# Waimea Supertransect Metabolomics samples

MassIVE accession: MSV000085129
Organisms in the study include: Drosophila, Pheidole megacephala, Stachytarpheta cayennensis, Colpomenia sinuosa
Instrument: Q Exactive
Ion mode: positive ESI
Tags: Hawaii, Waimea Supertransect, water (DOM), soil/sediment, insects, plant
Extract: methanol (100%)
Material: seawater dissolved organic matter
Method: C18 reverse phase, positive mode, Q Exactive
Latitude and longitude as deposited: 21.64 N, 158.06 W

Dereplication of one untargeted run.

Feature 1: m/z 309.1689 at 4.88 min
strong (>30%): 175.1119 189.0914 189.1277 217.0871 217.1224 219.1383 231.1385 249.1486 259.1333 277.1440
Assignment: The ion is C17H25O5+. Estimated probability 1.00.
Peaks:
  m/z 175.1119 C12H15O+
  m/z 189.0914 C12H13O2+
  m/z 189.1277 C13H17O+
  m/z 217.1224 C14H17O2+
  m/z 219.1383 C14H19O2+
  m/z 231.1385 C15H19O2+
  m/z 249.1486 C15H21O3+
  m/z 259.1333 C16H19O3+
  m/z 277.1440 C16H21O4+

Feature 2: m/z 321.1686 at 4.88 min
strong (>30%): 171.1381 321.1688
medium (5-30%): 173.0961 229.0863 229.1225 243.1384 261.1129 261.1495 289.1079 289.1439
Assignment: The ion is C18H25O5+. Estimated probability 1.00.
Peaks:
  m/z 171.1381 C10H19O2+
  m/z 173.0961 C12H13O+
  m/z 229.1225 C15H17O2+
  m/z 243.1384 C16H19O2+
  m/z 261.1129 C15H17O4+
  m/z 261.1495 C16H21O3+
  m/z 289.1439 C17H21O4+
  m/z 321.1688 C18H25O5+ (precursor)

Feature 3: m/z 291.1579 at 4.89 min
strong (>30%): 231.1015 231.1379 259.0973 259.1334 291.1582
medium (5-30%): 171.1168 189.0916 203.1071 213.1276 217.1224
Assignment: The ion is C17H23O4+. Estimated probability 1.00.
Peaks:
  m/z 171.1168 C13H15+
  m/z 189.0916 C12H13O2+
  m/z 203.1071 C13H15O2+
  m/z 213.1276 C15H17O+
  m/z 217.1224 C14H17O2+
  m/z 231.1015 C14H15O3+
  m/z 231.1379 C15H19O2+
  m/z 259.1334 C16H19O3+
  m/z 291.1582 C17H23O4+ (precursor)

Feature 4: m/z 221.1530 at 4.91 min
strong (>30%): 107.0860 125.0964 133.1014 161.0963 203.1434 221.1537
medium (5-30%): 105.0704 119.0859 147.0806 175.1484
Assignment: The ion is C14H21O2+. Estimated probability 1.00.
Peaks:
  m/z 105.0704 C8H9+
  m/z 107.0860 C8H11+
  m/z 119.0859 C9H11+
  m/z 125.0964 C8H13O+
  m/z 133.1014 C10H13+
  m/z 147.0806 C10H11O+
  m/z 161.0963 C11H13O+
  m/z 175.1484 C13H19+
  m/z 203.1434 C14H19O+
  m/z 221.1537 C14H21O2+ (precursor)

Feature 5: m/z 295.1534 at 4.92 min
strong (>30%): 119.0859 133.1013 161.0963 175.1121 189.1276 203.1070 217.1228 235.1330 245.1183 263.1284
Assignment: The ion is C16H23O5+. Estimated probability 1.00.
Peaks:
  m/z 119.0859 C9H11+
  m/z 133.1013 C10H13+
  m/z 161.0963 C11H13O+
  m/z 175.1121 C12H15O+
  m/z 189.1276 C13H17O+
  m/z 203.1070 C13H15O2+
  m/z 217.1228 C14H17O2+
  m/z 235.1330 C14H19O3+
  m/z 245.1183 C15H17O3+
  m/z 263.1284 C15H19O4+

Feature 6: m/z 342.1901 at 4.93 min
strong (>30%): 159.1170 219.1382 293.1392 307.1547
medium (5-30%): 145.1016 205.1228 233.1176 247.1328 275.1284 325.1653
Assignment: C17H28NO6+; most likely C17H24O6 as [M+NH4]+. No structure assigned. Estimated probability 0.95.
Peaks:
  m/z 145.1016 C11H13+
  m/z 159.1170 C12H15+
  m/z 205.1228 C13H17O2+
  m/z 219.1382 C14H19O2+
  m/z 233.1176 C14H17O3+
  m/z 247.1328 C15H19O3+
  m/z 275.1284 C16H19O4+
  m/z 293.1392 C16H21O5+
  m/z 307.1547 C17H23O5+
  m/z 325.1653 C17H25O6+

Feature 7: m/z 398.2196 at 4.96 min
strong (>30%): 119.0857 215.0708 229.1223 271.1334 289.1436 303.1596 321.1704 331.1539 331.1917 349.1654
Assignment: C20H32NO7+; most likely C20H28O7 as [M+NH4]+. No structure assigned. Estimated probability 0.95.
Peaks:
  m/z 119.0857 C9H11+
  m/z 215.0708 C13H11O3+
  m/z 271.1334 C17H19O3+
  m/z 289.1436 C17H21O4+
  m/z 303.1596 C18H23O4+
  m/z 321.1704 C18H25O5+
  m/z 331.1539 C19H23O5+
  m/z 349.1654 C19H25O6+

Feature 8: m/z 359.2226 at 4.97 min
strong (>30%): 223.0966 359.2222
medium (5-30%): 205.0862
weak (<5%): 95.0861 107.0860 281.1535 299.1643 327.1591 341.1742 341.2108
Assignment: The ion is C22H31O4+. Estimated probability 1.00.
Peaks:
  m/z 205.0862 C12H13O3+
  m/z 223.0966 C12H15O4+
  m/z 341.2108 C22H29O3+
  m/z 359.2222 C22H31O4+ (precursor)

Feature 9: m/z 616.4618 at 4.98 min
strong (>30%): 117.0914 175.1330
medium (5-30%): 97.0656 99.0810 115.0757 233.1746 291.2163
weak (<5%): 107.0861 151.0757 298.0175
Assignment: PPG (10), CC(O)COC(C)COC(C)COC(C)COC(C)COC(C)COC(C)COC(C)COC(C)COC(C)CO or a close isomer (C30H62O11, [M+NH4]+). Likely class: Organooxygen compounds. Estimated probability 0.93.
Peaks:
  m/z 97.0656 C6H9O+
  m/z 99.0810 C6H11O+
  m/z 115.0757 C6H11O2+
  m/z 117.0914 C6H13O2+
  m/z 175.1330 C9H19O3+
  m/z 233.1746 C12H25O4+
  m/z 291.2163 C15H31O5+
Ranked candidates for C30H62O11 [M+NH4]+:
  PPG (10), CC(O)COC(C)COC(C)COC(C)COC(C)COC(C)COC(C)COC(C)COC(C)COC(C)CO (0.41)
  CC(O)COC(C)COC(C)COC(C)COC(C)COCC(C)OCC(C)OCC(C)OCC(C)OCC(C)O (0.10)
  none of these (0.49)

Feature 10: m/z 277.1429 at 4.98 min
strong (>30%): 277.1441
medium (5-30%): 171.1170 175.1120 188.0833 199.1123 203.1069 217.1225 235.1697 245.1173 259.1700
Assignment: The ion is C16H21O4+. Estimated probability 1.00.
Peaks:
  m/z 171.1170 C13H15+
  m/z 175.1120 C12H15O+
  m/z 188.0833 C12H12O2+•
  m/z 199.1123 C14H15O+
  m/z 203.1069 C13H15O2+
  m/z 217.1225 C14H17O2+
  m/z 245.1173 C15H17O3+
  m/z 277.1441 C16H21O4+ (precursor)

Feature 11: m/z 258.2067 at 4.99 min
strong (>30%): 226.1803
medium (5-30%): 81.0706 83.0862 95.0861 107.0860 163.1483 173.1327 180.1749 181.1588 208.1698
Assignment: C14H28NO3+; most likely C14H27NO3 as [M+H]+. No structure assigned. Likely class: Fatty Acyls. Estimated probability 0.99.
Peaks:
  m/z 81.0706 C6H9+
  m/z 83.0862 C6H11+
  m/z 95.0861 C7H11+
  m/z 107.0860 C8H11+
  m/z 163.1483 C12H19+
  m/z 173.1327 C13H17+
  m/z 180.1749 C12H22N+
  m/z 181.1588 C12H21O+
  m/z 208.1698 C13H22NO+
  m/z 226.1803 C13H24NO2+
Ranked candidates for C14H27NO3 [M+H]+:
  COC(=O)CCCCCCCCCCCC(N)=O (in silico) (0.09)
  14-amino-14-oxotetradecanoic acid, NC(=O)CCCCCCCCCCCCC(=O)O (in silico) (0.03)
  none of these (0.88)

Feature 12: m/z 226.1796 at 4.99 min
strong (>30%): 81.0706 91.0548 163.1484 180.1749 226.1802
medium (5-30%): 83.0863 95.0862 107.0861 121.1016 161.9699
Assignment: The ion is C13H24NO2+. Estimated probability 1.00. May be an in-source fragment of 11.
Peaks:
  m/z 81.0706 C6H9+
  m/z 83.0863 C6H11+
  m/z 91.0548 C7H7+
  m/z 95.0862 C7H11+
  m/z 107.0861 C8H11+
  m/z 121.1016 C9H13+
  m/z 163.1484 C12H19+
  m/z 180.1749 C12H22N+
  m/z 226.1802 C13H24NO2+ (precursor)

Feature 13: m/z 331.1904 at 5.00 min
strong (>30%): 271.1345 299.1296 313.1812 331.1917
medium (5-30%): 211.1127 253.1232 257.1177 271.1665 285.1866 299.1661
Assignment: The ion is C20H27O4+. Estimated probability 0.99. Co-elutes with 7, which gives this ion as a fragment: possibly formed in the source.
Peaks:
  m/z 211.1127 C15H15O+
  m/z 253.1232 C17H17O2+
  m/z 257.1177 C16H17O3+
  m/z 271.1345 C17H19O3+
  m/z 285.1866 C19H25O2+
  m/z 299.1661 C19H23O3+
  m/z 313.1812 C20H25O3+
  m/z 331.1917 C20H27O4+ (precursor)

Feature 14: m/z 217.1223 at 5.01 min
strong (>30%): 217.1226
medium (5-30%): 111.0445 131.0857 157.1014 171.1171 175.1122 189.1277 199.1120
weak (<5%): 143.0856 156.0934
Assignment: The ion is C14H17O2+. Estimated probability 0.99. Co-elutes with 10, which gives this ion as a fragment: possibly formed in the source.
Peaks:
  m/z 111.0445 C6H7O2+
  m/z 131.0857 C10H11+
  m/z 143.0856 C11H11+
  m/z 156.0934 C12H12+•
  m/z 157.1014 C12H13+
  m/z 171.1171 C13H15+
  m/z 175.1122 C12H15O+
  m/z 189.1277 C13H17O+
  m/z 199.1120 C14H15O+
  m/z 217.1226 C14H17O2+ (precursor)

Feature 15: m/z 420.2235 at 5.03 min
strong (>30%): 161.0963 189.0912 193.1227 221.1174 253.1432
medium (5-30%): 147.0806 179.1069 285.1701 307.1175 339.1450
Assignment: C19H34NO9+; most likely C19H30O9 as [M+NH4]+. No structure assigned. Estimated probability 0.98.
Peaks:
  m/z 147.0806 C10H11O+
  m/z 161.0963 C11H13O+
  m/z 179.1069 C11H15O2+
  m/z 189.0912 C12H13O2+
  m/z 193.1227 C12H17O2+
  m/z 221.1174 C13H17O3+
  m/z 253.1432 C14H21O4+
  m/z 285.1701 C15H25O5+
  m/z 307.1175 C16H19O6+
  m/z 339.1450 C17H23O7+

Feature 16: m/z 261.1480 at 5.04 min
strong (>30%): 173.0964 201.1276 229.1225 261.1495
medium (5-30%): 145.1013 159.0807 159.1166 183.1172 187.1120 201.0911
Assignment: The ion is C16H21O3+. Estimated probability 1.00.
Peaks:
  m/z 145.1013 C11H13+
  m/z 159.0807 C11H11O+
  m/z 159.1166 C12H15+
  m/z 173.0964 C12H13O+
  m/z 183.1172 C14H15+
  m/z 187.1120 C13H15O+
  m/z 201.0911 C13H13O2+
  m/z 201.1276 C14H17O+
  m/z 229.1225 C15H17O2+
  m/z 261.1495 C16H21O3+ (precursor)

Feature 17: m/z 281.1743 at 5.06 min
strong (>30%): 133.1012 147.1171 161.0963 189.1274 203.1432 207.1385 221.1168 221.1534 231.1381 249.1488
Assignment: The ion is C16H25O4+. Estimated probability 1.00.
Peaks:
  m/z 133.1012 C10H13+
  m/z 147.1171 C11H15+
  m/z 161.0963 C11H13O+
  m/z 189.1274 C13H17O+
  m/z 203.1432 C14H19O+
  m/z 207.1385 C13H19O2+
  m/z 221.1168 C13H17O3+
  m/z 221.1534 C14H21O2+
  m/z 231.1381 C15H19O2+
  m/z 249.1488 C15H21O3+

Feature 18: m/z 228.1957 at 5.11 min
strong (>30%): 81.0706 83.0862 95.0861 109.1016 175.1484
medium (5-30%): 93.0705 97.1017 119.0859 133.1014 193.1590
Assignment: The ion is C13H26NO2+. Likely class: Fatty Acyls. Estimated probability 1.00.
Peaks:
  m/z 81.0706 C6H9+
  m/z 83.0862 C6H11+
  m/z 93.0705 C7H9+
  m/z 95.0861 C7H11+
  m/z 97.1017 C7H13+
  m/z 109.1016 C8H13+
  m/z 119.0859 C9H11+
  m/z 133.1014 C10H13+
  m/z 175.1484 C13H19+
  m/z 193.1590 C13H21O+

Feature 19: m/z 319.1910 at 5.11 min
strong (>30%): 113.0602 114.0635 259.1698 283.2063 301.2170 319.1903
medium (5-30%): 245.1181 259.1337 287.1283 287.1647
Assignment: The ion is C19H27O4+. Estimated probability 0.99.
Peaks:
  m/z 113.0602 C6H9O2+
  m/z 245.1181 C15H17O3+
  m/z 259.1337 C16H19O3+
  m/z 259.1698 C17H23O2+
  m/z 287.1647 C18H23O3+
  m/z 319.1903 C19H27O4+ (precursor)

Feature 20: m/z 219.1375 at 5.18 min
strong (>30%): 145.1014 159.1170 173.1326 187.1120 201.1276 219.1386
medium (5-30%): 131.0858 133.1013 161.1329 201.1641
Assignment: The ion is C14H19O2+. Estimated probability 1.00.
Peaks:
  m/z 131.0858 C10H11+
  m/z 133.1013 C10H13+
  m/z 145.1014 C11H13+
  m/z 159.1170 C12H15+
  m/z 161.1329 C12H17+
  m/z 173.1326 C13H17+
  m/z 187.1120 C13H15O+
  m/z 201.1276 C14H17O+
  m/z 219.1386 C14H19O2+ (precursor)

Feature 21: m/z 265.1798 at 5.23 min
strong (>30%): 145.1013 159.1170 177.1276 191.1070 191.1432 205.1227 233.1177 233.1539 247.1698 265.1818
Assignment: The ion is C16H25O3+. Estimated probability 1.00.
Peaks:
  m/z 145.1013 C11H13+
  m/z 159.1170 C12H15+
  m/z 177.1276 C12H17O+
  m/z 191.1070 C12H15O2+
  m/z 191.1432 C13H19O+
  m/z 205.1227 C13H17O2+
  m/z 233.1539 C15H21O2+
  m/z 247.1698 C16H23O2+
  m/z 265.1818 C16H25O3+ (precursor)

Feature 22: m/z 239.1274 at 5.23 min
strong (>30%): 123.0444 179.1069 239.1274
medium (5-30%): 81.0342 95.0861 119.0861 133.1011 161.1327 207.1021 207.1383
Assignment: C13H19O4+; most likely C13H18O4 as [M+H]+. No structure assigned. Estimated probability 0.98.
Peaks:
  m/z 81.0342 C5H5O+
  m/z 95.0861 C7H11+
  m/z 119.0861 C9H11+
  m/z 123.0444 C7H7O2+
  m/z 133.1011 C10H13+
  m/z 161.1327 C12H17+
  m/z 179.1069 C11H15O2+
  m/z 207.1021 C12H15O3+
  m/z 239.1274 C13H19O4+ (precursor)

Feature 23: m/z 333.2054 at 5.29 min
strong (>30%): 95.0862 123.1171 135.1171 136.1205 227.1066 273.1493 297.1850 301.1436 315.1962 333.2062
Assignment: The ion is C20H29O4+. Estimated probability 0.98.
Peaks:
  m/z 95.0862 C7H11+
  m/z 123.1171 C9H15+
  m/z 135.1171 C10H15+
  m/z 273.1493 C17H21O3+
  m/z 297.1850 C20H25O2+
  m/z 315.1962 C20H27O3+
  m/z 333.2062 C20H29O4+ (precursor)

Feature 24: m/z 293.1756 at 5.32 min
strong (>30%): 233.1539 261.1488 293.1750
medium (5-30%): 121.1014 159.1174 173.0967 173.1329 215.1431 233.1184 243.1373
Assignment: The ion is C17H25O4+. Estimated probability 1.00.
Peaks:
  m/z 121.1014 C9H13+
  m/z 159.1174 C12H15+
  m/z 173.0967 C12H13O+
  m/z 173.1329 C13H17+
  m/z 215.1431 C15H19O+
  m/z 233.1184 C14H17O3+
  m/z 233.1539 C15H21O2+
  m/z 261.1488 C16H21O3+
  m/z 293.1750 C17H25O4+ (precursor)

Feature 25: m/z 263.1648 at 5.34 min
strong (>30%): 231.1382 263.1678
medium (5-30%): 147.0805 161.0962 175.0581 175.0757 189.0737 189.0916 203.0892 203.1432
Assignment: Unknown.

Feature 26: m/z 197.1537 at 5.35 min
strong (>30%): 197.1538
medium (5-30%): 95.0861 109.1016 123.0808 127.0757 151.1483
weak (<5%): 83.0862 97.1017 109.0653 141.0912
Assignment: C12H21O2+; most likely C12H20O2 as [M+H]+. No structure assigned. Estimated probability 0.99.
Peaks:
  m/z 83.0862 C6H11+
  m/z 95.0861 C7H11+
  m/z 97.1017 C7H13+
  m/z 109.0653 C7H9O+
  m/z 109.1016 C8H13+
  m/z 123.0808 C8H11O+
  m/z 127.0757 C7H11O2+
  m/z 141.0912 C8H13O2+
  m/z 151.1483 C11H19+
  m/z 197.1538 C12H21O2+ (precursor)
Ranked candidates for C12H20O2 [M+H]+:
  3,4,5-Trimethyl-5-pentyl-5H-furan-2-one, CCCCCC1(C)OC(=O)C(C)=C1C (0.09)
  2-hexyl-2,5-dimethylfuran-3-one, CCCCCCC1(C)OC(C)=CC1=O (0.04)
  4-hexyl-5,5-dimethylfuran-2-one, CCCCCCC1=CC(=O)OC1(C)C (0.03)
  none of these (0.84)

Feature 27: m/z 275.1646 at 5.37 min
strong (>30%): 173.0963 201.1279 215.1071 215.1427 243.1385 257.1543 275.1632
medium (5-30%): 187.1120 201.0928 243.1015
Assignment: Unassigned.

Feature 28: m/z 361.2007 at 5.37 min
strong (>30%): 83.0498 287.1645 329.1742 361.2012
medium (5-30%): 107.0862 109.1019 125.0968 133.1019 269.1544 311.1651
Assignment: The ion is C21H29O5+. Estimated probability 1.00.
Peaks:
  m/z 83.0498 C5H7O+
  m/z 107.0862 C8H11+
  m/z 109.1019 C8H13+
  m/z 125.0968 C8H13O+
  m/z 133.1019 C10H13+
  m/z 269.1544 C18H21O2+
  m/z 287.1645 C18H23O3+
  m/z 311.1651 C20H23O3+
  m/z 329.1742 C20H25O4+
  m/z 361.2012 C21H29O5+ (precursor)

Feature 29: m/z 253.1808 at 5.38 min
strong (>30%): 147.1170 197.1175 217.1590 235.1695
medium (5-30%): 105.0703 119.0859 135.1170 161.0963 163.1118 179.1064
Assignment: C15H25O3+; most likely C15H24O3 as [M+H]+. No structure assigned. Estimated probability 0.89.
Peaks:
  m/z 105.0703 C8H9+
  m/z 119.0859 C9H11+
  m/z 135.1170 C10H15+
  m/z 147.1170 C11H15+
  m/z 163.1118 C11H15O+
  m/z 179.1064 C11H15O2+
  m/z 197.1175 C11H17O3+
  m/z 217.1590 C15H21O+
  m/z 235.1695 C15H23O2+

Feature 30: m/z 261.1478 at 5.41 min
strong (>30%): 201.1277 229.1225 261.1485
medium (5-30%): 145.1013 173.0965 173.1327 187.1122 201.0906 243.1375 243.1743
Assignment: The ion is C16H21O3+. Estimated probability 1.00.
Peaks:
  m/z 145.1013 C11H13+
  m/z 173.0965 C12H13O+
  m/z 173.1327 C13H17+
  m/z 187.1122 C13H15O+
  m/z 201.1277 C14H17O+
  m/z 229.1225 C15H17O2+
  m/z 243.1375 C16H19O2+
  m/z 261.1485 C16H21O3+ (precursor)

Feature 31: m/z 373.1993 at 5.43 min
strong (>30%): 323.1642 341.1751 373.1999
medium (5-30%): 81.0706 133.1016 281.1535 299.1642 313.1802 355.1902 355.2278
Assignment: The ion is C22H29O5+. Estimated probability 1.00.
Peaks:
  m/z 81.0706 C6H9+
  m/z 133.1016 C10H13+
  m/z 281.1535 C19H21O2+
  m/z 299.1642 C19H23O3+
  m/z 313.1802 C20H25O3+
  m/z 323.1642 C21H23O3+
  m/z 341.1751 C21H25O4+
  m/z 355.1902 C22H27O4+
  m/z 373.1999 C22H29O5+ (precursor)

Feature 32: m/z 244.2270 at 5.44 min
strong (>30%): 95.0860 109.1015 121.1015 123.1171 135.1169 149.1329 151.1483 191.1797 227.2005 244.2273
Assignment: The ion is C14H30NO2+. Estimated probability 1.00.
Peaks:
  m/z 95.0860 C7H11+
  m/z 109.1015 C8H13+
  m/z 121.1015 C9H13+
  m/z 123.1171 C9H15+
  m/z 149.1329 C11H17+
  m/z 151.1483 C11H19+
  m/z 191.1797 C14H23+
  m/z 227.2005 C14H27O2+
  m/z 244.2273 C14H30NO2+ (precursor)

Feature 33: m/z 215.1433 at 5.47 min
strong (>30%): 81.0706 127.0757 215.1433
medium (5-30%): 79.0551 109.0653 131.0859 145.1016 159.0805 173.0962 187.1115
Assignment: The ion is C15H19O+. Estimated probability 1.00.
Peaks:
  m/z 79.0551 C6H7+
  m/z 81.0706 C6H9+
  m/z 109.0653 C7H9O+
  m/z 131.0859 C10H11+
  m/z 145.1016 C11H13+
  m/z 159.0805 C11H11O+
  m/z 173.0962 C12H13O+
  m/z 187.1115 C13H15O+
  m/z 215.1433 C15H19O+ (precursor)

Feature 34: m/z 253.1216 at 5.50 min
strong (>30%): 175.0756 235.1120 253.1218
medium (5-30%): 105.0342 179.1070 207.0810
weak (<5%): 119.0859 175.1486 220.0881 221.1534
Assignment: C17H17O2+; most likely C17H16O2 as [M+H]+. No structure assigned. Estimated probability 0.93.
Peaks:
  m/z 105.0342 C7H5O+
  m/z 119.0859 C9H11+
  m/z 175.0756 C11H11O2+
  m/z 207.0810 C15H11O+
  m/z 235.1120 C17H15O+
  m/z 253.1218 C17H17O2+ (precursor)

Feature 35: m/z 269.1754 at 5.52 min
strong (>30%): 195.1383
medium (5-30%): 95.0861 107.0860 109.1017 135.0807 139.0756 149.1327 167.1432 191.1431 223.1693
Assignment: C15H25O4+; most likely C15H24O4 as [M+H]+. No structure assigned. Estimated probability 0.90.
Peaks:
  m/z 95.0861 C7H11+
  m/z 107.0860 C8H11+
  m/z 109.1017 C8H13+
  m/z 135.0807 C9H11O+
  m/z 139.0756 C8H11O2+
  m/z 149.1327 C11H17+
  m/z 167.1432 C11H19O+
  m/z 191.1431 C13H19O+
  m/z 195.1383 C12H19O2+
  m/z 223.1693 C14H23O2+

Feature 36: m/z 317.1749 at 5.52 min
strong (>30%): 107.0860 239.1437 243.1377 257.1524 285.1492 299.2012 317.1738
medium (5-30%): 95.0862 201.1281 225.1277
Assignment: The ion is C19H25O4+. Estimated probability 1.00.
Peaks:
  m/z 95.0862 C7H11+
  m/z 107.0860 C8H11+
  m/z 201.1281 C14H17O+
  m/z 225.1277 C16H17O+
  m/z 239.1437 C17H19O+
  m/z 243.1377 C16H19O2+
  m/z 285.1492 C18H21O3+
  m/z 317.1738 C19H25O4+ (precursor)

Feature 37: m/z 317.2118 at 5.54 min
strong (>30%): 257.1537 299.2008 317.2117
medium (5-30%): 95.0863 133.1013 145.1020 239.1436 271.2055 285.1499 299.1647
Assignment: The ion is C20H29O3+. Estimated probability 1.00.
Peaks:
  m/z 95.0863 C7H11+
  m/z 133.1013 C10H13+
  m/z 145.1020 C11H13+
  m/z 239.1436 C17H19O+
  m/z 257.1537 C17H21O2+
  m/z 271.2055 C19H27O+
  m/z 299.2008 C20H27O2+
  m/z 317.2117 C20H29O3+ (precursor)

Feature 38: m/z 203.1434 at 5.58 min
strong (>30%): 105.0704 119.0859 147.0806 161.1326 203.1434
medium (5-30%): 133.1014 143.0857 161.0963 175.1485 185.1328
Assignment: The ion is C14H19O+. Estimated probability 1.00.
Peaks:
  m/z 105.0704 C8H9+
  m/z 119.0859 C9H11+
  m/z 133.1014 C10H13+
  m/z 143.0857 C11H11+
  m/z 147.0806 C10H11O+
  m/z 161.0963 C11H13O+
  m/z 161.1326 C12H17+
  m/z 175.1485 C13H19+
  m/z 185.1328 C14H17+
  m/z 203.1434 C14H19O+ (precursor)
